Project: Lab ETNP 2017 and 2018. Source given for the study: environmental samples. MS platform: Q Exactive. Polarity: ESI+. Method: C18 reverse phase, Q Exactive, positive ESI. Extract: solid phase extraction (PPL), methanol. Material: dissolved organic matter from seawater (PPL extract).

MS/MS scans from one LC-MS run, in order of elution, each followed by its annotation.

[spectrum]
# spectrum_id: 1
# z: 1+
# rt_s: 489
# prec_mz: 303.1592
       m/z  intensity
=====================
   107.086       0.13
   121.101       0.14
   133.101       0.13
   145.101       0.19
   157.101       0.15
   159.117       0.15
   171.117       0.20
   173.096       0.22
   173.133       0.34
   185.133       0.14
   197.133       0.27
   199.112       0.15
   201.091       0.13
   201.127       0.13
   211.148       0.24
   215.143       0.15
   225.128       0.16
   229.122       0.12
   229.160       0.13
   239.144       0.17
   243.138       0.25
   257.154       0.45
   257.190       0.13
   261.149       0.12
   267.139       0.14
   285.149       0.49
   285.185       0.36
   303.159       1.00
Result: Composition C18H23O4+; not identified further.
Peak assignments: 303.159: C18H23O4+ (precursor); 285.149: C18H21O3+ (H2O lost); 267.139: C18H19O2+ (2 H2O lost); 261.149: C16H21O3+ (C2H2O lost); 257.154: C17H21O2+ (CH2O2 lost); 243.138: C16H19O2+ (C2H4O2 lost); 239.144: C17H19O+ (CH2O2 + H2O lost); 229.160: C16H21O+ (C2H2O3 lost); 229.122: C15H17O2+ (C3H6O2 lost); 225.128: C16H17O+ (C2H6O3 lost); 215.143: C15H19O+ (C3H4O3 lost); 211.148: C16H19+ (C2H4O4 lost); 201.127: C14H17O+ (C4H6O3 lost); 201.091: C13H13O2+ (C5H10O2 lost); 199.112: C14H15O+ (C4H8O3 lost); 197.133: C15H17+ (C3H6O4 lost); 185.133: C14H17+ (C4H6O4 lost); 173.133: C13H17+ (C5H6O4 lost); 173.096: C12H13O+ (C6H10O3 lost); 171.117: C13H15+ (C5H8O4 lost); 159.117: C12H15+ (C6H8O4 lost); 157.101: C12H13+ (C6H10O4 lost); 145.101: C11H13+ (C7H10O4 lost); 133.101: C10H13+ (C8H10O4 lost); 121.101: C9H13+ (C9H10O4 lost); 107.086: C8H11+ (C10H12O4 lost)

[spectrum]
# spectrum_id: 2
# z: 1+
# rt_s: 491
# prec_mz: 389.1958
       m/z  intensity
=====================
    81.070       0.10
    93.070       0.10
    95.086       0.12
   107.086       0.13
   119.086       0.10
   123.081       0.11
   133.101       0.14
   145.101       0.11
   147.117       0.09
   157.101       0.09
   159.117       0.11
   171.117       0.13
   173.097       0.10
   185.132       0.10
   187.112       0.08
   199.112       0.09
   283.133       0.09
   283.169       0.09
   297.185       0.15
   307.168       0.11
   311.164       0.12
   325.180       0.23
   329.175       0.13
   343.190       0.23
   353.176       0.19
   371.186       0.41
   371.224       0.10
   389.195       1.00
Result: Composition C22H29O6+; not identified further.
Peak assignments: 389.195: C22H29O6+ (precursor); 371.186: C22H27O5+ (H2O lost); 353.176: C22H25O4+ (2 H2O lost); 343.190: C21H27O4+ (CH2O2 lost); 329.175: C20H25O4+ (C2H4O2 lost); 325.180: C21H25O3+ (CH2O2 + H2O lost); 311.164: C20H23O3+ (C2H6O3 lost); 297.185: C20H25O2+ (C2H4O4 lost); 283.169: C19H23O2+ (C3H6O4 lost); 283.133: C18H19O3+ (C4H10O3 lost); 199.112: C14H15O+ (C8H14O5 lost); 187.112: C13H15O+; 185.132: C14H17+; 173.097: C12H13O+; 171.117: C13H15+; 159.117: C12H15+; 157.101: C12H13+; 147.117: C11H15+; 145.101: C11H13+; 133.101: C10H13+; 123.081: C8H11O+; 119.086: C9H11+; 107.086: C8H11+; 95.086: C7H11+; 93.070: C7H9+; 81.070: C6H9+

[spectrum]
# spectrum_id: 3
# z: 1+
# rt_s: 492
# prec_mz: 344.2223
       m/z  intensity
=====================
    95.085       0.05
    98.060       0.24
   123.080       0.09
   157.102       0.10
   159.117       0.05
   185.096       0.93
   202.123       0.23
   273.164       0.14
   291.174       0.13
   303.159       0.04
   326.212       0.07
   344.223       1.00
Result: Composition C21H30NO3+; not identified further.
Peak assignments: 344.223: C21H30NO3+ (precursor); 326.212: C21H28NO2+ (H2O lost); 291.174: C21H23O+ (2 H2O + NH3 lost); 273.164: C21H21+ (H9NO3 lost); 202.123: C13H16NO+ (C8H14O2 lost); 185.096: C13H13O+ (C8H17NO2 lost); 159.117: C12H15+ (C9H15NO3 lost); 157.102: C12H13+ (C9H17NO3 lost); 123.080: C8H11O+; 98.060: C5H8NO+; 95.085: C7H11+

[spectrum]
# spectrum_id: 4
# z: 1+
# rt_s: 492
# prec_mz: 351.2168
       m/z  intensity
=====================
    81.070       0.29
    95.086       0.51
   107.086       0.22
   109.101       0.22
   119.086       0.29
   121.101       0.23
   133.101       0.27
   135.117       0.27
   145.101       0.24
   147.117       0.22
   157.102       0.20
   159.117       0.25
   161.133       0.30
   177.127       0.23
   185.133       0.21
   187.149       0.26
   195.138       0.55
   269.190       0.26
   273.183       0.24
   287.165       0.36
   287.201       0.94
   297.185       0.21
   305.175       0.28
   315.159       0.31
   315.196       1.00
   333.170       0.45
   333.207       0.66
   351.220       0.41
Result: Composition C20H31O5+; not identified further.
Peak assignments: 351.220: C20H31O5+ (precursor); 333.207: C20H29O4+ (H2O lost); 315.196: C20H27O3+ (2 H2O lost); 305.175: C18H25O4+ (C2H6O lost); 297.185: C20H25O2+ (3 H2O lost); 287.201: C19H27O2+ (CH2O2 + H2O lost); 287.165: C18H23O3+ (C2H8O2 lost); 269.190: C19H25O+ (CH6O4 lost); 195.138: C12H19O2+ (C8H12O3 lost); 187.149: C14H19+ (C6H12O5 lost); 185.133: C14H17+ (C6H14O5 lost); 177.127: C12H17O+ (C8H14O4 lost); 161.133: C12H17+ (C8H14O5 lost); 159.117: C12H15+ (C8H16O5 lost); 157.102: C12H13+ (C8H18O5 lost); 147.117: C11H15+; 145.101: C11H13+; 135.117: C10H15+; 133.101: C10H13+; 121.101: C9H13+; 119.086: C9H11+; 109.101: C8H13+; 107.086: C8H11+; 95.086: C7H11+; 81.070: C6H9+

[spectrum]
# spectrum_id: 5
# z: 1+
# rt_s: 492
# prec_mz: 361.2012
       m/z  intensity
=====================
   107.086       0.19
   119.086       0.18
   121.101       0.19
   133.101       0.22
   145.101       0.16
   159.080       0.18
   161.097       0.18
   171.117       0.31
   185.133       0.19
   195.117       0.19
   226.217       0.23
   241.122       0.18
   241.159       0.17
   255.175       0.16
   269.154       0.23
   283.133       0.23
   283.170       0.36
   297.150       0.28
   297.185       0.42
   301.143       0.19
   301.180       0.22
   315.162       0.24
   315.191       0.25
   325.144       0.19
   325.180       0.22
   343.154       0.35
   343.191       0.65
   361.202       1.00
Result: Composition C21H29O5+; not identified further.
Peak assignments: 361.202: C21H29O5+ (precursor); 343.191: C21H27O4+ (H2O lost); 325.180: C21H25O3+ (2 H2O lost); 301.180: C19H25O3+ (C2H4O2 lost); 301.143: C18H21O4+ (C3H8O lost); 297.185: C20H25O2+ (CH2O2 + H2O lost); 297.150: C19H21O3+ (C2H8O2 lost); 283.170: C19H23O2+ (C2H6O3 lost); 283.133: C18H19O3+ (C3H10O2 lost); 269.154: C18H21O2+ (C3H8O3 lost); 255.175: C18H23O+ (C3H6O4 lost); 241.159: C17H21O+ (C4H8O4 lost); 241.122: C16H17O2+ (C5H12O3 lost); 195.117: C15H15+ (C6H14O5 lost); 185.133: C14H17+ (C7H12O5 lost); 171.117: C13H15+ (C8H14O5 lost); 161.097: C11H13O+; 159.080: C11H11O+; 145.101: C11H13+; 133.101: C10H13+; 121.101: C9H13+; 119.086: C9H11+; 107.086: C8H11+

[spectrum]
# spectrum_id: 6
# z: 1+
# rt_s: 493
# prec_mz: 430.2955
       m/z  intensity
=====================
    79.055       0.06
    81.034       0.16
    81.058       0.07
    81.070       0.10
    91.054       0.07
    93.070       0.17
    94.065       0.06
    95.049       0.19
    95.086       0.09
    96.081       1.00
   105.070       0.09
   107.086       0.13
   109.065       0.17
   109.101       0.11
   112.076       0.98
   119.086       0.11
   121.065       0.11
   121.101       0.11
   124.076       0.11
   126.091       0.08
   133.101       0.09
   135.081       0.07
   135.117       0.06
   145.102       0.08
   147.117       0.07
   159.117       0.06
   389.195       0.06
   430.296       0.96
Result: Composition C26H40NO4+; not identified further.
Peak assignments: 430.296: C26H40NO4+ (precursor); 159.117: C12H15+; 147.117: C11H15+; 145.102: C11H13+; 135.117: C10H15+; 135.081: C9H11O+; 133.101: C10H13+; 126.091: C7H12NO+; 124.076: C7H10NO+; 121.101: C9H13+; 121.065: C8H9O+; 119.086: C9H11+; 112.076: C6H10NO+; 109.101: C8H13+; 109.065: C7H9O+; 107.086: C8H11+; 105.070: C8H9+; 96.081: C6H10N+; 95.086: C7H11+; 95.049: C6H7O+; 94.065: C6H8N+; 93.070: C7H9+; 91.054: C7H7+; 81.070: C6H9+; 81.034: C5H5O+; 79.055: C6H7+

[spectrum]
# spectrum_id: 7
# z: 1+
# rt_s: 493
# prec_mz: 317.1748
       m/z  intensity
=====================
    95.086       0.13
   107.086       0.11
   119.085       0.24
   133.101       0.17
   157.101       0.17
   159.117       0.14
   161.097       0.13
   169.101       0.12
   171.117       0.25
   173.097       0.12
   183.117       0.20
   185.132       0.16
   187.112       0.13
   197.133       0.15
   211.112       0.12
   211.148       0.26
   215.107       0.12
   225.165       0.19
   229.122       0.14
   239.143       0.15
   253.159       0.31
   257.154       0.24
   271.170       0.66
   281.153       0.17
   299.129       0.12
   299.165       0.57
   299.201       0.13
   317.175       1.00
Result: Composition C19H25O4+; not identified further.
Peak assignments: 317.175: C19H25O4+ (precursor); 299.165: C19H23O3+ (H2O lost); 281.153: C19H21O2+ (2 H2O lost); 271.170: C18H23O2+ (CH2O2 lost); 257.154: C17H21O2+ (C2H4O2 lost); 253.159: C18H21O+ (CH2O2 + H2O lost); 239.143: C17H19O+ (C2H6O3 lost); 229.122: C15H17O2+ (C4H8O2 lost); 225.165: C17H21+ (C2H4O4 lost); 215.107: C14H15O2+ (C5H10O2 lost); 211.148: C16H19+ (C3H6O4 lost); 211.112: C15H15O+ (C4H10O3 lost); 197.133: C15H17+ (C4H8O4 lost); 187.112: C13H15O+ (C6H10O3 lost); 185.132: C14H17+ (C5H8O4 lost); 183.117: C14H15+ (C5H10O4 lost); 173.097: C12H13O+ (C7H12O3 lost); 171.117: C13H15+ (C6H10O4 lost); 169.101: C13H13+ (C6H12O4 lost); 161.097: C11H13O+ (C8H12O3 lost); 159.117: C12H15+ (C7H10O4 lost); 157.101: C12H13+ (C7H12O4 lost); 133.101: C10H13+ (C9H12O4 lost); 119.085: C9H11+ (C10H14O4 lost); 107.086: C8H11+; 95.086: C7H11+

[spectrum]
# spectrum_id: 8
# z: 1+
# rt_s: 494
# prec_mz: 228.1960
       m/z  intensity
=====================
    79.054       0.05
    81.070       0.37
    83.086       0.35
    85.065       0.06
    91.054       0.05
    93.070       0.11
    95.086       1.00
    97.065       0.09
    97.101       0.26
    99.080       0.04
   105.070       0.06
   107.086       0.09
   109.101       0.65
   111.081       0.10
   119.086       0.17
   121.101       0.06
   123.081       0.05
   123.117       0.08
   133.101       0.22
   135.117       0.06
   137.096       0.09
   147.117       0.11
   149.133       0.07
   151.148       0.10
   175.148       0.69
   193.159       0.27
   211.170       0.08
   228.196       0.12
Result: Composition C13H26NO2+; not identified further.
Peak assignments: 228.196: C13H26NO2+ (precursor); 211.170: C13H23O2+ (NH3 lost); 193.159: C13H21O+ (H2O + NH3 lost); 175.148: C13H19+ (2 H2O + NH3 lost); 151.148: C11H19+ (C2H7NO2 lost); 149.133: C11H17+ (C2H9NO2 lost); 147.117: C11H15+ (C2H11NO2 lost); 135.117: C10H15+ (C3H11NO2 lost); 133.101: C10H13+ (C3H13NO2 lost); 123.117: C9H15+ (C4H11NO2 lost); 123.081: C8H11O+ (C5H15NO lost); 121.101: C9H13+ (C4H13NO2 lost); 119.086: C9H11+ (C4H15NO2 lost); 111.081: C7H11O+ (C6H15NO lost); 109.101: C8H13+ (C5H13NO2 lost); 107.086: C8H11+ (C5H15NO2 lost); 105.070: C8H9+ (C5H17NO2 lost); 99.080: C6H11O+ (C7H15NO lost); 97.101: C7H13+ (C6H13NO2 lost); 97.065: C6H9O+ (C7H17NO lost); 95.086: C7H11+ (C6H15NO2 lost); 93.070: C7H9+ (C6H17NO2 lost); 91.054: C7H7+ (C6H19NO2 lost); 85.065: C5H9O+ (C8H17NO lost); 83.086: C6H11+ (C7H15NO2 lost); 81.070: C6H9+ (C7H17NO2 lost); 79.054: C6H7+ (C7H19NO2 lost)

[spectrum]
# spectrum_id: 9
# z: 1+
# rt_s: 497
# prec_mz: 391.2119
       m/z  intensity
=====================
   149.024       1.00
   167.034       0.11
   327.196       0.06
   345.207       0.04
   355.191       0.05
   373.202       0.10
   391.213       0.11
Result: Composition C22H31O6+; not identified further.
Peak assignments: 391.213: C22H31O6+ (precursor); 373.202: C22H29O5+ (H2O lost); 355.191: C22H27O4+ (2 H2O lost); 345.207: C21H29O4+ (CH2O2 lost); 327.196: C21H27O3+ (CH2O2 + H2O lost); 167.034: C8H7O4+; 149.024: C8H5O3+

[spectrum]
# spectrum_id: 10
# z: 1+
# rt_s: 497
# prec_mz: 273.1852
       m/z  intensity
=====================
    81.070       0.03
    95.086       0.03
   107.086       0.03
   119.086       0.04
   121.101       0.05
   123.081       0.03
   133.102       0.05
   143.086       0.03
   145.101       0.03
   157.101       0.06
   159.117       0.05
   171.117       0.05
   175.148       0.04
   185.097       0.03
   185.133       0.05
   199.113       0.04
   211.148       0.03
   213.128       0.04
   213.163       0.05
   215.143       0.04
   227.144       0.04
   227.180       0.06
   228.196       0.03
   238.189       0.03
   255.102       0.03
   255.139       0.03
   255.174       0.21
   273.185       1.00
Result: Composition C18H25O2+; not identified further.
Peak assignments: 273.185: C18H25O2+ (precursor); 255.174: C18H23O+ (H2O lost); 227.180: C17H23+ (CH2O2 lost); 227.144: C16H19O+ (C2H6O lost); 215.143: C15H19O+ (C3H6O lost); 213.163: C16H21+ (C2H4O2 lost); 213.128: C15H17O+ (C3H8O lost); 211.148: C16H19+ (C2H6O2 lost); 199.113: C14H15O+ (C4H10O lost); 185.133: C14H17+ (C4H8O2 lost); 185.097: C13H13O+ (C5H12O lost); 175.148: C13H19+ (C5H6O2 lost); 171.117: C13H15+ (C5H10O2 lost); 159.117: C12H15+ (C6H10O2 lost); 157.101: C12H13+ (C6H12O2 lost); 145.101: C11H13+ (C7H12O2 lost); 143.086: C11H11+ (C7H14O2 lost); 133.102: C10H13+ (C8H12O2 lost); 123.081: C8H11O+ (C10H14O lost); 121.101: C9H13+ (C9H12O2 lost); 119.086: C9H11+ (C9H14O2 lost); 107.086: C8H11+ (C10H14O2 lost); 95.086: C7H11+ (C11H14O2 lost); 81.070: C6H9+ (C12H16O2 lost)

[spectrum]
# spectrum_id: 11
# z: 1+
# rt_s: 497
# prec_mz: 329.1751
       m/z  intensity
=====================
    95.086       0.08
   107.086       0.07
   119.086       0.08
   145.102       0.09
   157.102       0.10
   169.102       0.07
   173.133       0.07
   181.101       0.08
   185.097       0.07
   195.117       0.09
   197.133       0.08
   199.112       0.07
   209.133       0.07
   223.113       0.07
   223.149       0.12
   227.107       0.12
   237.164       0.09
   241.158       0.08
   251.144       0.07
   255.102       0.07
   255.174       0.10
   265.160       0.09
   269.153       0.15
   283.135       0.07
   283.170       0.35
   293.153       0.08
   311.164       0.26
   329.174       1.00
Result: Composition C20H25O4+; not identified further.
Peak assignments: 329.174: C20H25O4+ (precursor); 311.164: C20H23O3+ (H2O lost); 293.153: C20H21O2+ (2 H2O lost); 283.170: C19H23O2+ (CH2O2 lost); 269.153: C18H21O2+ (C2H4O2 lost); 265.160: C19H21O+ (CH2O2 + H2O lost); 255.174: C18H23O+ (C2H2O3 lost); 255.102: C16H15O3+ (C4H10O lost); 251.144: C18H19O+ (C2H6O3 lost); 241.158: C17H21O+ (C3H4O3 lost); 237.164: C18H21+ (C2H4O4 lost); 227.107: C15H15O2+ (C5H10O2 lost); 223.149: C17H19+ (C3H6O4 lost); 223.113: C16H15O+ (C4H10O3 lost); 209.133: C16H17+ (C4H8O4 lost); 199.112: C14H15O+ (C6H10O3 lost); 197.133: C15H17+ (C5H8O4 lost); 195.117: C15H15+ (C5H10O4 lost); 185.097: C13H13O+ (C7H12O3 lost); 181.101: C14H13+ (C6H12O4 lost); 173.133: C13H17+ (C7H8O4 lost); 169.102: C13H13+ (C7H12O4 lost); 157.102: C12H13+ (C8H12O4 lost); 145.102: C11H13+ (C9H12O4 lost); 119.086: C9H11+; 107.086: C8H11+; 95.086: C7H11+

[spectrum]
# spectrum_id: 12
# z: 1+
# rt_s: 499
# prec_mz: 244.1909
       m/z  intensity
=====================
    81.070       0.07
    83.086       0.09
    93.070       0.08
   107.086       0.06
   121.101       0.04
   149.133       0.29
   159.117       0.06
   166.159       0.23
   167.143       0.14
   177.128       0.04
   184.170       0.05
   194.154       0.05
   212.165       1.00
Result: C13H26NO3+; most likely C13H25NO3 as [M+H]+. No structure assigned. Class: Fatty Acyls.
Peak assignments: 212.165: C12H22NO2+ (CH4O lost); 194.154: C12H20NO+ (CH6O2 lost); 184.170: C11H22NO+ (C2H4O2 lost); 177.128: C12H17O+ (CH9NO2 lost); 167.143: C11H19O+ (C2H7NO2 lost); 166.159: C11H20N+ (C2H6O3 lost); 159.117: C12H15+ (CH11NO3 lost); 149.133: C11H17+ (C2H9NO3 lost); 121.101: C9H13+ (C4H13NO3 lost); 107.086: C8H11+ (C5H15NO3 lost); 93.070: C7H9+ (C6H17NO3 lost); 83.086: C6H11+ (C7H15NO3 lost); 81.070: C6H9+ (C7H17NO3 lost)

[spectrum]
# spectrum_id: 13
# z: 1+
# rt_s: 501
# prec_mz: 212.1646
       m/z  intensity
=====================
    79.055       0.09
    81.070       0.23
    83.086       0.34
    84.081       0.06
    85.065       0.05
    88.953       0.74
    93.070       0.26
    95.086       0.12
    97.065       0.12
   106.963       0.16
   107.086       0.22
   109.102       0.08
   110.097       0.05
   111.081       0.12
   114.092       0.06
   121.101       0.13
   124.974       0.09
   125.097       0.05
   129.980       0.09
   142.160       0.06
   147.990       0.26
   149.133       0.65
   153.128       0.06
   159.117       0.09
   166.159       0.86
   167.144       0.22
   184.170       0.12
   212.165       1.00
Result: Composition C12H22NO2+; not identified further.
Peak assignments: 212.165: C12H22NO2+ (precursor); 184.170: C11H22NO+ (CO lost); 167.144: C11H19O+ (CH3NO lost); 166.159: C11H20N+ (CH2O2 lost); 159.117: C12H15+ (2 H2O + NH3 lost); 153.128: C10H17O+ (C2H5NO lost); 149.133: C11H17+ (CH5NO2 lost); 142.160: C9H20N+ (C3H2O2 lost); 125.097: C8H13O+ (C4H9NO lost); 121.101: C9H13+ (C3H9NO2 lost); 114.092: C6H12NO+ (C6H10O lost); 111.081: C7H11O+ (C5H11NO lost); 110.097: C7H12N+ (C5H10O2 lost); 109.102: C8H13+ (C4H9NO2 lost); 107.086: C8H11+ (C4H11NO2 lost); 97.065: C6H9O+ (C6H13NO lost); 95.086: C7H11+ (C5H11NO2 lost); 93.070: C7H9+ (C5H13NO2 lost); 85.065: C5H9O+ (C7H13NO lost); 84.081: C5H10N+ (C7H12O2 lost); 83.086: C6H11+ (C6H11NO2 lost); 81.070: C6H9+ (C6H13NO2 lost); 79.055: C6H7+ (C6H15NO2 lost)
Ranked candidates: azacyclotridecane-2,13-dione, O=C1CCCCCCCCCCC(=O)N1 as [M+H]+: 0.16; 12-amino-12-oxododecanoic acid, NC(=O)CCCCCCCCCCC(=O)O as [M+H-H2O]+ (in silico): 0.09; something else: 0.75

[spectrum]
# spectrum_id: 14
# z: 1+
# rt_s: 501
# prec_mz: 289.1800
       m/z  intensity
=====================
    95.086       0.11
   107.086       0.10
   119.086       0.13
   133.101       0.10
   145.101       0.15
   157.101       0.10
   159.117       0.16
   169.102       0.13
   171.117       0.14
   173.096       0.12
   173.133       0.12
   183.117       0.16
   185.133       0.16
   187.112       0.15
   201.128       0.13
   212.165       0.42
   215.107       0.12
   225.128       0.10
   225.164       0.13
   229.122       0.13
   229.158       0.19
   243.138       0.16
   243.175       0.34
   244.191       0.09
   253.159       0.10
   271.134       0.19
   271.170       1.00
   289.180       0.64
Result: Composition C18H25O3+; not identified further.
Peak assignments: 289.180: C18H25O3+ (precursor); 271.170: C18H23O2+ (H2O lost); 253.159: C18H21O+ (2 H2O lost); 243.175: C17H23O+ (CH2O2 lost); 243.138: C16H19O2+ (C2H6O lost); 229.158: C16H21O+ (C2H4O2 lost); 229.122: C15H17O2+ (C3H8O lost); 225.164: C17H21+ (CH2O2 + H2O lost); 225.128: C16H17O+ (C2H8O2 lost); 215.107: C14H15O2+ (C4H10O lost); 201.128: C14H17O+ (C4H8O2 lost); 187.112: C13H15O+ (C5H10O2 lost); 185.133: C14H17+ (C4H8O3 lost); 183.117: C14H15+ (C4H10O3 lost); 173.133: C13H17+ (C5H8O3 lost); 173.096: C12H13O+ (C6H12O2 lost); 171.117: C13H15+ (C5H10O3 lost); 169.102: C13H13+ (C5H12O3 lost); 159.117: C12H15+ (C6H10O3 lost); 157.101: C12H13+ (C6H12O3 lost); 145.101: C11H13+ (C7H12O3 lost); 133.101: C10H13+ (C8H12O3 lost); 119.086: C9H11+ (C9H14O3 lost); 107.086: C8H11+ (C10H14O3 lost); 95.086: C7H11+ (C11H14O3 lost)

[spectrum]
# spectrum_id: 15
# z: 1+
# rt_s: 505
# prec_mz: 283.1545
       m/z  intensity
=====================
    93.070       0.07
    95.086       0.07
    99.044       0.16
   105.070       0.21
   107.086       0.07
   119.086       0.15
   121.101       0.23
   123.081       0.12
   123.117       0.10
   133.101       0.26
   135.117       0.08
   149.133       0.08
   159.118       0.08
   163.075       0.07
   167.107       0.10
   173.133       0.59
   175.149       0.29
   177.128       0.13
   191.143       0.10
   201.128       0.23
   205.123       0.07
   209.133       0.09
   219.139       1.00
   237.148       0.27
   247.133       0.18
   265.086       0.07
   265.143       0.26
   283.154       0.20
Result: Composition C15H23O5+; not identified further.
Peak assignments: 283.154: C15H23O5+ (precursor); 265.143: C15H21O4+ (H2O lost); 247.133: C15H19O3+ (2 H2O lost); 219.139: C14H19O2+ (CH2O2 + H2O lost); 205.123: C13H17O2+ (C2H6O3 lost); 201.128: C14H17O+ (CH6O4 lost); 191.143: C13H19O+ (C2H4O4 lost); 177.128: C12H17O+ (C3H6O4 lost); 175.149: C13H19+ (C2H4O5 lost); 173.133: C13H17+ (C2H6O5 lost); 167.107: C10H15O2+ (C5H8O3 lost); 163.075: C10H11O2+ (C5H12O3 lost); 159.118: C12H15+ (C3H8O5 lost); 149.133: C11H17+ (C4H6O5 lost); 135.117: C10H15+ (C5H8O5 lost); 133.101: C10H13+ (C5H10O5 lost); 123.117: C9H15+ (C6H8O5 lost); 123.081: C8H11O+ (C7H12O4 lost); 121.101: C9H13+ (C6H10O5 lost); 119.086: C9H11+ (C6H12O5 lost); 107.086: C8H11+ (C7H12O5 lost); 105.070: C8H9+ (C7H14O5 lost); 99.044: C5H7O2+ (C10H16O3 lost); 95.086: C7H11+ (C8H12O5 lost); 93.070: C7H9+ (C8H14O5 lost)

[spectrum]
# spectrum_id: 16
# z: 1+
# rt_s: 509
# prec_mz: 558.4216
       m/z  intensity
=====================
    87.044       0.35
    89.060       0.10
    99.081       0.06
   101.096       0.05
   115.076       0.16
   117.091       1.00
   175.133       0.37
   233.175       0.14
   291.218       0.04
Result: C27H60NO10+; most likely C27H56O10 as [M+NH4]+. No structure assigned.
Peak assignments: 291.218: C15H31O5+; 233.175: C12H25O4+; 175.133: C9H19O3+; 117.091: C6H13O2+; 115.076: C6H11O2+; 101.096: C6H13O+; 99.081: C6H11O+; 89.060: C4H9O2+; 87.044: C4H7O2+
Ranked candidates for C27H56O10 [M+NH4]+: PPG (9), CC(O)COC(C)COC(C)COC(C)COC(C)COC(C)COC(C)COC(C)COC(C)CO: 0.17; something else: 0.83

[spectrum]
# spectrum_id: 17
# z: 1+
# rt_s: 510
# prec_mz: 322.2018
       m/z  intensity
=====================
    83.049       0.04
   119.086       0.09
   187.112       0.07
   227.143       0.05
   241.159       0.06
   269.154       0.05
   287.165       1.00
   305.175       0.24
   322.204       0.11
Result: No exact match. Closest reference: Psilostachyin B, C=C1C(=O)OC2C1CCC(C)=C1CCC(=O)OC12C ([M+NH4]+ 280.1543), shifted by +42.0470 (+C3H6). That gives C18H24O4 ([M+NH4]+). The scaffold is a hypothesis.
Peak assignments: 322.204: C18H28NO4+ (precursor); 305.175: C18H25O4+ (NH3 lost); 287.165: C18H23O3+ (H2O + NH3 lost); 269.154: C18H21O2+ (2 H2O + NH3 lost); 241.159: C17H21O+ (CH7NO3 lost); 227.143: C16H19O+ (C2H9NO3 lost); 187.112: C13H15O+ (C5H13NO3 lost); 119.086: C9H11+

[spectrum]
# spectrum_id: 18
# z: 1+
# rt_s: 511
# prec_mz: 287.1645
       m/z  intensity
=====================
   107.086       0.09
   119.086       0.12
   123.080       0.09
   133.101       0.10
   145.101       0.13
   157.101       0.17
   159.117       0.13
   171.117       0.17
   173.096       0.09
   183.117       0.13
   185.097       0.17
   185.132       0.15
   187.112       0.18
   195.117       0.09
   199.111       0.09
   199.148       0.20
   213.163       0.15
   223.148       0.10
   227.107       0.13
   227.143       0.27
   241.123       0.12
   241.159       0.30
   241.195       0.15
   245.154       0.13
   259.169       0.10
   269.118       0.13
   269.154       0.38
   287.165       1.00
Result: Composition C18H23O3+; not identified further.
Peak assignments: 287.165: C18H23O3+ (precursor); 269.154: C18H21O2+ (H2O lost); 259.169: C17H23O2+ (CO lost); 245.154: C16H21O2+ (C2H2O lost); 241.159: C17H21O+ (CH2O2 lost); 241.123: C16H17O2+ (C2H6O lost); 227.143: C16H19O+ (C2H4O2 lost); 227.107: C15H15O2+ (C3H8O lost); 223.148: C17H19+ (CH2O2 + H2O lost); 213.163: C16H21+ (C2H2O3 lost); 199.148: C15H19+ (C3H4O3 lost); 199.111: C14H15O+ (C4H8O2 lost); 195.117: C15H15+ (C3H8O3 lost); 187.112: C13H15O+ (C5H8O2 lost); 185.132: C14H17+ (C4H6O3 lost); 185.097: C13H13O+ (C5H10O2 lost); 183.117: C14H15+ (C4H8O3 lost); 173.096: C12H13O+ (C6H10O2 lost); 171.117: C13H15+ (C5H8O3 lost); 159.117: C12H15+ (C6H8O3 lost); 157.101: C12H13+ (C6H10O3 lost); 145.101: C11H13+ (C7H10O3 lost); 133.101: C10H13+ (C8H10O3 lost); 123.080: C8H11O+ (C10H12O2 lost); 119.086: C9H11+ (C9H12O3 lost); 107.086: C8H11+ (C10H12O3 lost)

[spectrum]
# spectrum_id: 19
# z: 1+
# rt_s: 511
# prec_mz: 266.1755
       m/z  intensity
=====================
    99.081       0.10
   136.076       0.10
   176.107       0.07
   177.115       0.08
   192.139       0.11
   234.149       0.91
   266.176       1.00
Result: Composition C15H24NO3+; not identified further.
Peak assignments: 266.176: C15H24NO3+ (precursor); 234.149: C14H20NO2+ (CH4O lost); 192.139: C12H18NO+ (C3H6O2 lost); 176.107: C11H14NO+ (C4H10O2 lost); 136.076: C8H10NO+ (C7H14O2 lost); 99.081: C6H11O+ (C9H13NO2 lost)

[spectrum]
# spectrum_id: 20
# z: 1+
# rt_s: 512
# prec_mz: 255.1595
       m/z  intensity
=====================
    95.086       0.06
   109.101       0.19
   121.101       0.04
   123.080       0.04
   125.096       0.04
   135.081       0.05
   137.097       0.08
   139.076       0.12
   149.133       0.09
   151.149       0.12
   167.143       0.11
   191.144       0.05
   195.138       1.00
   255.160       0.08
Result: Composition C14H23O4+; not identified further.
Peak assignments: 255.160: C14H23O4+ (precursor); 195.138: C12H19O2+ (C2H4O2 lost); 167.143: C11H19O+ (C3H4O3 lost); 151.149: C11H19+ (C3H4O4 lost); 149.133: C11H17+ (C3H6O4 lost); 139.076: C8H11O2+ (C6H12O2 lost); 137.097: C9H13O+ (C5H10O3 lost); 135.081: C9H11O+ (C5H12O3 lost); 125.096: C8H13O+ (C6H10O3 lost); 123.080: C8H11O+ (C6H12O3 lost); 121.101: C9H13+ (C5H10O4 lost); 109.101: C8H13+ (C6H10O4 lost); 95.086: C7H11+ (C7H12O4 lost)

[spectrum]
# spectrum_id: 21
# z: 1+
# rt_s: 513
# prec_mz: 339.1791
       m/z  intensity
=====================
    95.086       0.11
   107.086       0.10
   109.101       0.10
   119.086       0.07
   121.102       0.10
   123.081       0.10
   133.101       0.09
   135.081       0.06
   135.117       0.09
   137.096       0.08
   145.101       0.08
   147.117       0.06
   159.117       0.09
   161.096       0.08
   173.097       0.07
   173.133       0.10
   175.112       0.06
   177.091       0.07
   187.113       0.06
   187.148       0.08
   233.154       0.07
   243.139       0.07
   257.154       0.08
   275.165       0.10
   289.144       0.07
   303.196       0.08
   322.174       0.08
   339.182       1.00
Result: Composition C18H27O6+; not identified further. Another ion of the same compound would help confirm this.
Peak assignments: 339.182: C18H27O6+ (precursor); 289.144: C17H21O4+ (CH6O2 lost); 275.165: C17H23O3+ (CH2O2 + H2O lost); 257.154: C17H21O2+ (CH6O4 lost); 243.139: C16H19O2+ (C2H8O4 lost); 233.154: C15H21O2+ (C3H6O4 lost); 187.148: C14H19+ (C4H8O6 lost); 177.091: C11H13O2+ (C7H14O4 lost); 175.112: C12H15O+ (C6H12O5 lost); 173.133: C13H17+ (C5H10O6 lost); 173.097: C12H13O+ (C6H14O5 lost); 161.096: C11H13O+ (C7H14O5 lost); 159.117: C12H15+ (C6H12O6 lost); 147.117: C11H15+ (C7H12O6 lost); 145.101: C11H13+ (C7H14O6 lost); 137.096: C9H13O+; 135.117: C10H15+; 135.081: C9H11O+; 133.101: C10H13+; 123.081: C8H11O+; 121.102: C9H13+; 119.086: C9H11+; 109.101: C8H13+; 107.086: C8H11+; 95.086: C7H11+

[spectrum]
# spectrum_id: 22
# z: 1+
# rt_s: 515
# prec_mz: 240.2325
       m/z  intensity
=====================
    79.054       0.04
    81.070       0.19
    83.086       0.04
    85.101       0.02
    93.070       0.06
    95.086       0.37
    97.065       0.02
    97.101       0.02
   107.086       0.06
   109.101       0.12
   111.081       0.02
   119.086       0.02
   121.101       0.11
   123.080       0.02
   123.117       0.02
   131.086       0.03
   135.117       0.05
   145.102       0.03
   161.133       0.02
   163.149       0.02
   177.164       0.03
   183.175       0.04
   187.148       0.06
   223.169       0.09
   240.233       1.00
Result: Composition C15H30NO+; not identified further.
Peak assignments: 240.233: C15H30NO+ (precursor); 183.175: C12H23O+ (C3H7N lost); 177.164: C13H21+ (C2H9NO lost); 163.149: C12H19+ (C3H11NO lost); 123.117: C9H15+ (C6H15NO lost); 123.080: C8H11O+ (C7H19N lost); 121.101: C9H13+ (C6H17NO lost); 119.086: C9H11+ (C6H19NO lost); 111.081: C7H11O+ (C8H19N lost); 109.101: C8H13+ (C7H17NO lost); 107.086: C8H11+ (C7H19NO lost); 97.101: C7H13+ (C8H17NO lost); 97.065: C6H9O+ (C9H21N lost); 95.086: C7H11+ (C8H19NO lost); 93.070: C7H9+ (C8H21NO lost); 85.101: C6H13+ (C9H17NO lost); 83.086: C6H11+ (C9H19NO lost); 81.070: C6H9+ (C9H21NO lost); 79.054: C6H7+ (C9H23NO lost)
